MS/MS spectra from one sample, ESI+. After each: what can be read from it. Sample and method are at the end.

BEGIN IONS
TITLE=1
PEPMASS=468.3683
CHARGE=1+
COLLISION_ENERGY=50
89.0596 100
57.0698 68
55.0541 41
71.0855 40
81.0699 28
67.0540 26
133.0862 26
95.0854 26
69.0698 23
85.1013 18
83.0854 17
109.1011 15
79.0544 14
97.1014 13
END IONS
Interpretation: Ion formula C27H50NO5+; adduct and structure open. RT 46 s.
Peaks:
55.0541 = C4H7+
57.0698 = C4H9+
67.0540 = C5H7+
69.0698 = C5H9+
71.0855 = C5H11+
79.0544 = C6H7+
81.0699 = C6H9+
83.0854 = C6H11+
85.1013 = C6H13+
95.0854 = C7H11+
97.1014 = C7H13+
109.1011 = C8H13+

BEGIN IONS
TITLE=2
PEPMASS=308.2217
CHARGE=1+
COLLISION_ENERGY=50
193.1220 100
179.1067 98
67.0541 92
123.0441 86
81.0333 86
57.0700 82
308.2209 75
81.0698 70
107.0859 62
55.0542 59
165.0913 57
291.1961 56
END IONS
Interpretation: Ion formula C18H30NO3+; adduct and structure open. RT 47 s.
Peaks:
55.0542 = C4H7+
57.0700 = C4H9+
67.0541 = C5H7+
81.0333 = C5H5O+
81.0698 = C6H9+
107.0859 = C8H11+
123.0441 = C7H7O2+
165.0913 = C10H13O2+
179.1067 = C11H15O2+
193.1220 = C12H17O2+
291.1961 = C18H27O3+ loss of NH3
308.2209 = C18H30NO3+ precursor

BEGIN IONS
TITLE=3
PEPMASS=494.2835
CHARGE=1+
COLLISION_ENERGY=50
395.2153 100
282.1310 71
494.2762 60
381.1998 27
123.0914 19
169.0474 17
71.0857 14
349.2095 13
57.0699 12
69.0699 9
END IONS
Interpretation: Ion C23H41N3NaO7+, likely [M+Na]+ of C23H41N3O7; structure open. RT 47 s.
Peaks:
57.0699 = C4H9+
69.0699 = C5H9+
71.0857 = C5H11+
123.0914 = C7H11N2+
169.0474 = C6H10NaO4+
282.1310 = C12H21NNaO5+
349.2095 = C17H30N2NaO4+
381.1998 = C17H30N2NaO6+
395.2153 = C18H32N2NaO6+ loss of C5H9NO

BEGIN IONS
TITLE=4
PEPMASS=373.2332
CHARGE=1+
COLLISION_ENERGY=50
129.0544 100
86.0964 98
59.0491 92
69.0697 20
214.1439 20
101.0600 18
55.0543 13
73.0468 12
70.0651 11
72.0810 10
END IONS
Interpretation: Ion C18H33N2O6+, likely [M+H]+ of C18H32N2O6; structure open. RT 48 s.
Peaks:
55.0543 = C4H7+
59.0491 = C3H7O+
69.0697 = C5H9+
70.0651 = C4H8N+
72.0810 = C4H10N+
86.0964 = C5H12N+
101.0600 = C5H9O2+
129.0544 = C6H9O3+
214.1439 = C11H20NO3+

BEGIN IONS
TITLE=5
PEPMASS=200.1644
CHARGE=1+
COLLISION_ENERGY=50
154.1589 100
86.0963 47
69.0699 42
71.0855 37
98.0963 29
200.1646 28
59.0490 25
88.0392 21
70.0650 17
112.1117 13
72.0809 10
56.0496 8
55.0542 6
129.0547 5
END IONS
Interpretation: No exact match. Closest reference: 2-methyl-2-(piperidin-1-yl)propanoic acid, CC(C)(C(=O)O)N1CCCCC1 ([M+H]+ 172.1332), shifted by +28.0313 (+C2H4). So [M+H]+ of C11H21NO2. The formula is firmer than the structure. RT 48 s.
Peaks:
55.0542 = C4H7+
56.0496 = C3H6N+
59.0490 = C3H7O+
69.0699 = C5H9+
70.0650 = C4H8N+
72.0809 = C4H10N+
86.0963 = C5H12N+
98.0963 = C6H12N+
112.1117 = C7H14N+ loss of C4H8O2
154.1589 = C10H20N+ loss of CH2O2
200.1646 = C11H22NO2+ precursor

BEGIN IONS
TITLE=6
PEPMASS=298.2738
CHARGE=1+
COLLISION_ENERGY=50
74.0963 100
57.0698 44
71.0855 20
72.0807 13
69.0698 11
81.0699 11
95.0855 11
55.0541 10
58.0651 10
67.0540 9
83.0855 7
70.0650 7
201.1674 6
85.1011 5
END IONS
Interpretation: Ion formula C18H36NO2+; adduct and structure open. RT 49 s.
Peaks:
55.0541 = C4H7+
57.0698 = C4H9+
58.0651 = C3H8N+
67.0540 = C5H7+
69.0698 = C5H9+
70.0650 = C4H8N+
71.0855 = C5H11+
72.0807 = C4H10N+
74.0963 = C4H12N+
81.0699 = C6H9+
83.0855 = C6H11+
85.1011 = C6H13+
95.0855 = C7H11+

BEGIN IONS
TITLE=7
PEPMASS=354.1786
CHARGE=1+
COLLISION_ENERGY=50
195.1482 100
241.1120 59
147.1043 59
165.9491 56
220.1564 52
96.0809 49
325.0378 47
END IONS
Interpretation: Ion C15H29KN3O4+, likely [M+K]+ of C15H29N3O4; structure open. This ion alone may not settle the call. RT 82 s.
Peaks:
96.0809 = C6H10N+
147.1043 = C10H13N+•
195.1482 = C11H19N2O+
220.1564 = C13H20N2O+•

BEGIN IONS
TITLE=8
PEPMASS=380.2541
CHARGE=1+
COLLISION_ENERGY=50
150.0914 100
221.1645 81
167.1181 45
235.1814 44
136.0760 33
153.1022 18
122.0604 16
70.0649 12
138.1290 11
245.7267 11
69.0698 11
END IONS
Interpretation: Ion formula probably C20H34N3O4+. RT 89 s.
Peaks:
69.0698 = C5H9+
70.0649 = C4H8N+
122.0604 = C7H8NO+
136.0760 = C8H10NO+
150.0914 = C9H12NO+
153.1022 = C8H13N2O+
167.1181 = C9H15N2O+
221.1645 = C13H21N2O+

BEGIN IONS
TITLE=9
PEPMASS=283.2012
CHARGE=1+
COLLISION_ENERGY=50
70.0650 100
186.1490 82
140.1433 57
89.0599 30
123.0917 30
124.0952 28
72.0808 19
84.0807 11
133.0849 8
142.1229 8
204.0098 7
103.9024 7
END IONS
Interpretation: Ion C15H27N2O3+, likely [M+H]+ of C15H26N2O3; structure open. RT 89 s.
Peaks:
70.0650 = C4H8N+
72.0808 = C4H10N+
84.0807 = C5H10N+
123.0917 = C7H11N2+
140.1433 = C9H18N+
142.1229 = C8H16NO+
186.1490 = C10H20NO2+ loss of C5H7NO

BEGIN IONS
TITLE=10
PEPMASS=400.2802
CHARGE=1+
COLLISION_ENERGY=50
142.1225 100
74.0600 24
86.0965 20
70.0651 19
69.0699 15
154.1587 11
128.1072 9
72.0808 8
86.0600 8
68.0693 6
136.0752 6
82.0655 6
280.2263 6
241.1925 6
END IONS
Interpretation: C20H38N3O5+ fits the precursor and fragments; [M+H]+ of C20H37N3O5. Structure not assigned. RT 90 s.
Peaks:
69.0699 = C5H9+
70.0651 = C4H8N+
72.0808 = C4H10N+
74.0600 = C3H8NO+
82.0655 = C5H8N+
86.0600 = C4H8NO+
86.0965 = C5H12N+
128.1072 = C7H14NO+
136.0752 = C8H10NO+
142.1225 = C8H16NO+
154.1587 = C10H20N+
280.2263 = C17H30NO2+

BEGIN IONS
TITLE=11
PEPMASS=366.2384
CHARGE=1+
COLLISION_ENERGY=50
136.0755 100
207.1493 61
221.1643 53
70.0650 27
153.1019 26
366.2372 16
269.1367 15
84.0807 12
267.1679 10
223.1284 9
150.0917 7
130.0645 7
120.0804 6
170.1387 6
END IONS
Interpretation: Ion formula C19H32N3O4+; adduct and structure open. This ion alone may not settle the call. RT 91 s.
Peaks:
70.0650 = C4H8N+
84.0807 = C5H10N+
120.0804 = C8H10N+
130.0645 = C9H8N+
136.0755 = C8H10NO+
150.0917 = C9H12NO+
153.1019 = C8H13N2O+
207.1493 = C12H19N2O+
221.1643 = C13H21N2O+
269.1367 = C12H19N3O4+•
366.2372 = C19H32N3O4+ precursor

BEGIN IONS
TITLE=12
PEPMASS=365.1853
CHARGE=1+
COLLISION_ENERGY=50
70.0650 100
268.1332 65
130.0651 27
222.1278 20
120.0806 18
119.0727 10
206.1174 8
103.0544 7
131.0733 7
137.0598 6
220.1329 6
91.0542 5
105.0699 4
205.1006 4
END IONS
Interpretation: Ion C22H25N2O3+, likely [M+H]+ of C22H24N2O3; structure open. Class: Carboxylic acids and derivatives. RT 92 s.
Peaks:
70.0650 = C4H8N+
91.0542 = C7H7+
103.0544 = C8H7+
120.0806 = C8H10N+
130.0651 = C9H8N+
137.0598 = C8H9O2+
206.1174 = C12H16NO2+
220.1329 = C13H18NO2+
222.1278 = C16H16N+
268.1332 = C17H18NO2+ loss of C5H7NO

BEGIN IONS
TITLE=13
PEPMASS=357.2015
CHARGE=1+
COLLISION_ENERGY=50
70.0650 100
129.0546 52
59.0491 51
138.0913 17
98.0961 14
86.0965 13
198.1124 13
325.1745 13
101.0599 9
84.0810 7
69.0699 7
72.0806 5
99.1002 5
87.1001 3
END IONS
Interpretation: Ion C17H29N2O6+, likely [M+H]+ of C17H28N2O6; structure open. Class: Carboxylic acids and derivatives. RT 93 s.
Peaks:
59.0491 = C3H7O+
69.0699 = C5H9+
70.0650 = C4H8N+
72.0806 = C4H10N+
84.0810 = C5H10N+
86.0965 = C5H12N+
98.0961 = C6H12N+
101.0599 = C5H9O2+
129.0546 = C6H9O3+
138.0913 = C8H12NO+
198.1124 = C10H16NO3+
325.1745 = C16H25N2O5+ loss of CH4O

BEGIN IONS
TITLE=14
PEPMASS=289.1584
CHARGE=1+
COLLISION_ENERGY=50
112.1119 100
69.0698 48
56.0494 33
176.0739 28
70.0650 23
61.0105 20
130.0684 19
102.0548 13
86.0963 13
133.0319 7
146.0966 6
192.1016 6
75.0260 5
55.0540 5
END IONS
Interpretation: Ion formula probably C13H25N2O3S+. RT 94 s.
Peaks:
55.0540 = C4H7+
56.0494 = C3H6N+
61.0105 = C2H5S+
69.0698 = C5H9+
70.0650 = C4H8N+
75.0260 = C3H7S+
86.0963 = C5H12N+
102.0548 = C4H8NO2+
112.1119 = C7H14N+
130.0684 = C6H12NS+
133.0319 = C5H9O2S+
146.0966 = C10H12N+
176.0739 = C7H14NO2S+
192.1016 = C11H14NO2+ loss of C2H11NOS

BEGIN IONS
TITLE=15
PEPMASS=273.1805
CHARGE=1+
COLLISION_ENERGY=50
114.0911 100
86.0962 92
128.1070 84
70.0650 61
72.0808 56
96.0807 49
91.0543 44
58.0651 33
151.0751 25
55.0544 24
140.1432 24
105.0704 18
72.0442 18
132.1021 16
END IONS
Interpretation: Ion C13H25N2O4+, likely [M+H]+ of C13H24N2O4; structure open. Class: Carboxylic acids and derivatives. RT 95 s.
Peaks:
55.0544 = C4H7+
58.0651 = C3H8N+
70.0650 = C4H8N+
72.0442 = C3H6NO+
72.0808 = C4H10N+
86.0962 = C5H12N+
91.0543 = C7H7+
96.0807 = C6H10N+
105.0704 = C8H9+
114.0911 = C6H12NO+
128.1070 = C7H14NO+
132.1021 = C6H14NO2+
140.1432 = C9H18N+

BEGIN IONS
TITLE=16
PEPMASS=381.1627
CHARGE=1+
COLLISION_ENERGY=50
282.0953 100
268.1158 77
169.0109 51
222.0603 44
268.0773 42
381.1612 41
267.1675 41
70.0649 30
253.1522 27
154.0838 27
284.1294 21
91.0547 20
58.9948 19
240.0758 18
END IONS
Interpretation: Ion C16H26N2NaO7+, likely [M+Na]+ of C16H26N2O7; structure open. RT 98 s.
Peaks:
70.0649 = C4H8N+
91.0547 = C7H7+
154.0838 = C6H13NNaO2+
169.0109 = C5H6NaO5+
222.0603 = C7H12NO7+
253.1522 = C11H22N2NaO3+
267.1675 = C12H24N2NaO3+
268.1158 = C11H19NNaO5+
282.0953 = C11H17NNaO6+ loss of C5H9NO
381.1612 = C16H26N2NaO7+ precursor
Candidates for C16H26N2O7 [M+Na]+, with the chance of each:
CC(C)CC(NC(=O)C(=O)CCC(=O)O)C(=O)NC(C(=O)O)C(C)C (in silico) 0.12
CCC(C)C(NC(=O)C(=O)CCC(=O)O)C(=O)NC(C(=O)O)C(C)C (in silico) 0.06
none of these 0.82

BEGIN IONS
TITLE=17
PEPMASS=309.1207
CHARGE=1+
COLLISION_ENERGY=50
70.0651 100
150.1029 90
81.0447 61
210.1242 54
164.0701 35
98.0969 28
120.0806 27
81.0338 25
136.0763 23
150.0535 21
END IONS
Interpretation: Ion C13H22KN2O4+, likely [M+K]+ of C13H22N2O4; structure open. This ion alone may not settle the call. RT 100 s.
Peaks:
70.0651 = C4H8N+
81.0338 = C5H5O+
81.0447 = C4H5N2+
98.0969 = C6H12N+
120.0806 = C8H10N+
136.0763 = C8H10NO+
150.1029 = C10H14O+•
164.0701 = C9H10NO2+
210.1242 = C12H18O3+•

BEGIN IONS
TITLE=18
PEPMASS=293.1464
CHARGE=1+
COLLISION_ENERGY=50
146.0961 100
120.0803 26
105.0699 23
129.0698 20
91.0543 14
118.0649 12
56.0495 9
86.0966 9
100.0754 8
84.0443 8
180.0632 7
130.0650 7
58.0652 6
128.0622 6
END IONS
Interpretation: Ion C13H22N2NaO4+, likely [M+Na]+ of C13H22N2O4; structure open. This ion alone may not settle the call. RT 100 s.
Peaks:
56.0495 = C3H6N+
58.0652 = C3H8N+
84.0443 = C4H6NO+
86.0966 = C5H12N+
91.0543 = C7H7+
100.0754 = C5H10NO+
105.0699 = C8H9+
118.0649 = C8H8N+
120.0803 = C8H10N+
129.0698 = C10H9+
130.0650 = C9H8N+
146.0961 = C10H12N+
180.0632 = C7H11NNaO3+

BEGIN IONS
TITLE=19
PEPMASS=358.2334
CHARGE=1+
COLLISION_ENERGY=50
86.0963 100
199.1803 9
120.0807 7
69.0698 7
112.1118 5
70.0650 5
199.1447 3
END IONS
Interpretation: Ion C17H32N3O5+, likely [M+H]+ of C17H31N3O5; structure open. RT 101 s.
Peaks:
69.0698 = C5H9+
70.0650 = C4H8N+
86.0963 = C5H12N+
112.1118 = C7H14N+
120.0807 = C8H10N+
199.1803 = C11H23N2O+

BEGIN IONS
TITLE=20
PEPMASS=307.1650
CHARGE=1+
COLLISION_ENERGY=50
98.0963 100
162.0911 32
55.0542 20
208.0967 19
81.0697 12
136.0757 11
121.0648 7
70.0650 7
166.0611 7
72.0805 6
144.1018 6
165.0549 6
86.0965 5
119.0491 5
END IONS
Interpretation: Ion C16H23N2O4+, likely [M+H]+ of C16H22N2O4; structure open. Class: Carboxylic acids and derivatives. RT 102 s.
Peaks:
55.0542 = C4H7+
70.0650 = C4H8N+
72.0805 = C4H10N+
81.0697 = C6H9+
86.0965 = C5H12N+
98.0963 = C6H12N+
119.0491 = C8H7O+
121.0648 = C8H9O+
136.0757 = C8H10NO+
144.1018 = C7H14NO2+
162.0911 = C10H12NO+
165.0549 = C9H9O3+
208.0967 = C11H14NO3+ loss of C5H9NO

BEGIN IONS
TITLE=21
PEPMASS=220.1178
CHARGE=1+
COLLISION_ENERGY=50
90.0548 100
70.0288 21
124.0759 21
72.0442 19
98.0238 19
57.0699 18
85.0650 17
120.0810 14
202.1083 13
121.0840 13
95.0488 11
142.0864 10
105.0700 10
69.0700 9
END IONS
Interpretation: Formula C9H17NO5, ion [M+H]+. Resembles pantothenic acid (CC(C)(CO)C(O)C(=O)NCCC(=O)O) but not peak for peak; possibly an isomer. RT 108 s.
Peaks:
57.0699 = C4H9+
69.0700 = C5H9+
70.0288 = C3H4NO+
72.0442 = C3H6NO+
85.0650 = C5H9O+
90.0548 = C3H8NO2+
95.0488 = C6H7O+
98.0238 = C4H4NO2+
124.0759 = C7H10NO+ loss of C2H8O4
142.0864 = C7H12NO2+ loss of C2H6O3

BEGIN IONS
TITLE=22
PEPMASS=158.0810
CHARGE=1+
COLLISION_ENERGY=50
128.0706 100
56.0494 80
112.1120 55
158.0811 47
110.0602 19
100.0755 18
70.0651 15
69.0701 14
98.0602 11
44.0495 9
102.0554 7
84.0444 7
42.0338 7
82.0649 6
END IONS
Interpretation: Ion formula C7H12NO3+; adduct and structure open. RT 110 s.
Peaks:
42.0338 = C2H4N+
44.0495 = C2H6N+
56.0494 = C3H6N+
69.0701 = C5H9+ loss of C2H3NO3
70.0651 = C4H8N+ loss of C3H4O3
82.0649 = C5H8N+ loss of C2H4O3
84.0444 = C4H6NO+ loss of C3H6O2
98.0602 = C5H8NO+ loss of C2H4O2
100.0755 = C5H10NO+ loss of C2H2O2
102.0554 = C4H8NO2+ loss of C3H4O
110.0602 = C6H8NO+ loss of CH4O2
128.0706 = C6H10NO2+ loss of CH2O
158.0811 = C7H12NO3+ precursor

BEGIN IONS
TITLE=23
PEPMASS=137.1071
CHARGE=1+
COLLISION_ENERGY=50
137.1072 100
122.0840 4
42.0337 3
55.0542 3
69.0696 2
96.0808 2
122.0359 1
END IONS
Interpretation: Ion formula C8H13N2+; adduct and structure open. RT 114 s.
Peaks:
42.0337 = C2H4N+ loss of C6H9N
55.0542 = C4H7+ loss of C4H6N2
69.0696 = C5H9+ loss of C3H4N2
96.0808 = C6H10N+ loss of C2H3N
122.0840 = C7H10N2+•
137.1072 = C8H13N2+ precursor

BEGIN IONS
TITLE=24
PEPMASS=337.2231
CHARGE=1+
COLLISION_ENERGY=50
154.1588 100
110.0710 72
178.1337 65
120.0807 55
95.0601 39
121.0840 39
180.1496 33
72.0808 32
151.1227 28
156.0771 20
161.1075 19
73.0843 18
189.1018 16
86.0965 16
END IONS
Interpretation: Ion formula probably C17H29N4O3+. RT 143 s.
Peaks:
72.0808 = C4H10N+
86.0965 = C5H12N+
95.0601 = C5H7N2+
110.0710 = C5H8N3+
120.0807 = C8H10N+
151.1227 = C9H15N2+
154.1588 = C10H20N+
156.0771 = C6H10N3O2+
161.1075 = C10H13N2+
178.1337 = C10H16N3+
180.1496 = C10H18N3+
189.1018 = C11H13N2O+

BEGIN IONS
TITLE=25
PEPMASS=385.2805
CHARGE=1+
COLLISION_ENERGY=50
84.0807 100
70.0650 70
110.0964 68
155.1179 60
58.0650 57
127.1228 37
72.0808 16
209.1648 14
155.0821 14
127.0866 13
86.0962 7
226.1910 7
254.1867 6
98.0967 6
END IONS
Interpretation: Ion formula probably C19H37N4O4+. RT 162 s.
Peaks:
58.0650 = C3H8N+
70.0650 = C4H8N+
72.0808 = C4H10N+
84.0807 = C5H10N+
86.0962 = C5H12N+
98.0967 = C6H12N+
110.0964 = C7H12N+
127.0866 = C6H11N2O+
127.1228 = C7H15N2+
155.0821 = C7H11N2O2+
155.1179 = C8H15N2O+
209.1648 = C12H21N2O+
226.1910 = C12H24N3O+
254.1867 = C13H24N3O2+

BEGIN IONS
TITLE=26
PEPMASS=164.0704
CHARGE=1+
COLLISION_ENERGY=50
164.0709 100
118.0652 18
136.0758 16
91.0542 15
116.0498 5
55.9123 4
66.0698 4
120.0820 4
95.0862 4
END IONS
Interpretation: Ion formula C9H10NO2+; adduct and structure open. RT 177 s.
Peaks:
91.0542 = C7H7+ loss of C2H3NO2
116.0498 = C8H6N+ loss of CH4O2
118.0652 = C8H8N+ loss of CH2O2
136.0758 = C8H10NO+ loss of CO
164.0709 = C9H10NO2+ precursor

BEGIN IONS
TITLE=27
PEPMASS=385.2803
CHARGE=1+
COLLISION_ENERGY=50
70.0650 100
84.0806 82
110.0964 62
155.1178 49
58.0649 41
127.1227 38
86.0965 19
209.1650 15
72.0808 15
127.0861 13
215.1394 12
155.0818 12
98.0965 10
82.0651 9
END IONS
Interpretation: Ion formula probably C19H37N4O4+. RT 182 s.
Peaks:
58.0649 = C3H8N+
70.0650 = C4H8N+
72.0808 = C4H10N+
82.0651 = C5H8N+
84.0806 = C5H10N+
86.0965 = C5H12N+
98.0965 = C6H12N+
110.0964 = C7H12N+
127.0861 = C6H11N2O+
127.1227 = C7H15N2+
155.0818 = C7H11N2O2+
155.1178 = C8H15N2O+
209.1650 = C12H21N2O+
215.1394 = C10H19N2O3+

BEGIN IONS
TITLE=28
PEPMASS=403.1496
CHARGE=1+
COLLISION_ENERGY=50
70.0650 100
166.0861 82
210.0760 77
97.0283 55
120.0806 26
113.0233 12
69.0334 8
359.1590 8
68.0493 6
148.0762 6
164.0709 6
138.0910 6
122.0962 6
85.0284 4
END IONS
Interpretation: Ion formula probably C20H23N2O7+. RT 208 s.
Peaks:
68.0493 = C4H6N+
69.0334 = C4H5O+
70.0650 = C4H8N+
85.0284 = C4H5O2+
97.0283 = C5H5O2+
113.0233 = C5H5O3+
120.0806 = C8H10N+
122.0962 = C8H12N+
138.0910 = C8H12NO+
148.0762 = C9H10NO+
164.0709 = C9H10NO2+
166.0861 = C9H12NO2+
210.0760 = C10H12NO4+
359.1590 = C19H23N2O5+ loss of CO2

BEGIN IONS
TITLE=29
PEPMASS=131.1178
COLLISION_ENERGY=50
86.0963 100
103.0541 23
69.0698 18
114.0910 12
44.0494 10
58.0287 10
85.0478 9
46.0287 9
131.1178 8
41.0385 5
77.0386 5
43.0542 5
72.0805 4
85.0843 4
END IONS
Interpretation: Unknown. RT 247 s.

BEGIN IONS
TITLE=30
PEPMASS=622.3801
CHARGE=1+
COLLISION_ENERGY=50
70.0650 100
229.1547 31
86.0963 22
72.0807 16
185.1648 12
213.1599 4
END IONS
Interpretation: Level 4: C31H51N5O8 | [M+H]+. RT 258 s.
Peaks:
70.0650 = C4H8N+
72.0807 = C4H10N+
86.0963 = C5H12N+
185.1648 = C10H21N2O+
229.1547 = C11H21N2O3+

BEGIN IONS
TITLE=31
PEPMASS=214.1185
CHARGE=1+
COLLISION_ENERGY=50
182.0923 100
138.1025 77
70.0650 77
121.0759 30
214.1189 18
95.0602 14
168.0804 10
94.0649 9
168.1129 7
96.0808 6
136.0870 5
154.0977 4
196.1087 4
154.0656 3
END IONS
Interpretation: Ion C9H16N3O3+, likely [M+H]+ of C9H15N3O3; structure open. Class: Carboxylic acids and derivatives. RT 262 s.
Peaks:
70.0650 = C4H8N+
94.0649 = C6H8N+
95.0602 = C5H7N2+
96.0808 = C6H10N+
121.0759 = C7H9N2+ loss of C2H7NO3
136.0870 = C7H10N3+ loss of C2H6O3
138.1025 = C7H12N3+ loss of C2H4O3
154.0977 = C7H12N3O+ loss of C2H4O2
168.1129 = C8H14N3O+ loss of CH2O2
182.0923 = C8H12N3O2+ loss of CH4O
214.1189 = C9H16N3O3+ precursor

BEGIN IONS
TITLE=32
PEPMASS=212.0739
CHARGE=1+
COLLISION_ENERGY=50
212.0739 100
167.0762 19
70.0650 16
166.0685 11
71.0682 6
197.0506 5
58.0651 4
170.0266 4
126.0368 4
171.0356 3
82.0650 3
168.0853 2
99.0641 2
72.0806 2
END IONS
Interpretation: Formula C10H13NO2S ([M+H]+), rings plus double bonds: 5. No structure assigned. RT 267 s.
Peaks:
58.0651 = C3H8N+
70.0650 = C4H8N+
72.0806 = C4H10N+
82.0650 = C5H8N+
126.0368 = C6H8NS+ loss of C4H6O2
166.0685 = C9H12NS+ loss of CH2O2
167.0762 = C9H13NS+•
170.0266 = C7H8NO2S+ loss of C3H6
171.0356 = C7H9NO2S+•
197.0506 = C9H11NO2S+•
212.0739 = C10H14NO2S+ precursor

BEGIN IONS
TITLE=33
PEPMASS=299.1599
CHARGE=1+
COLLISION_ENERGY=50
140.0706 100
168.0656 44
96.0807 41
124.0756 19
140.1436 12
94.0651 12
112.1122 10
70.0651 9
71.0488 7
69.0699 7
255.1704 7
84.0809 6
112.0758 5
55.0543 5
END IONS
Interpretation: Ion C14H23N2O5+, likely [M+H]+ of C14H22N2O5; structure open. RT 267 s.
Peaks:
55.0543 = C4H7+
69.0699 = C5H9+
70.0651 = C4H8N+
71.0488 = C4H7O+
84.0809 = C5H10N+
94.0651 = C6H8N+
96.0807 = C6H10N+
112.0758 = C6H10NO+
112.1122 = C7H14N+
124.0756 = C7H10NO+
140.0706 = C7H10NO2+
140.1436 = C9H18N+
168.0656 = C8H10NO3+
255.1704 = C13H23N2O3+ loss of CO2

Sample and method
Organism: Escherichia coli
Instrument: Thermo Orbitrap Exploris 240
Run details: time: 0 h; dose: 4x MIC; strain: clinical isolate; material: culture supernatant
Dataset: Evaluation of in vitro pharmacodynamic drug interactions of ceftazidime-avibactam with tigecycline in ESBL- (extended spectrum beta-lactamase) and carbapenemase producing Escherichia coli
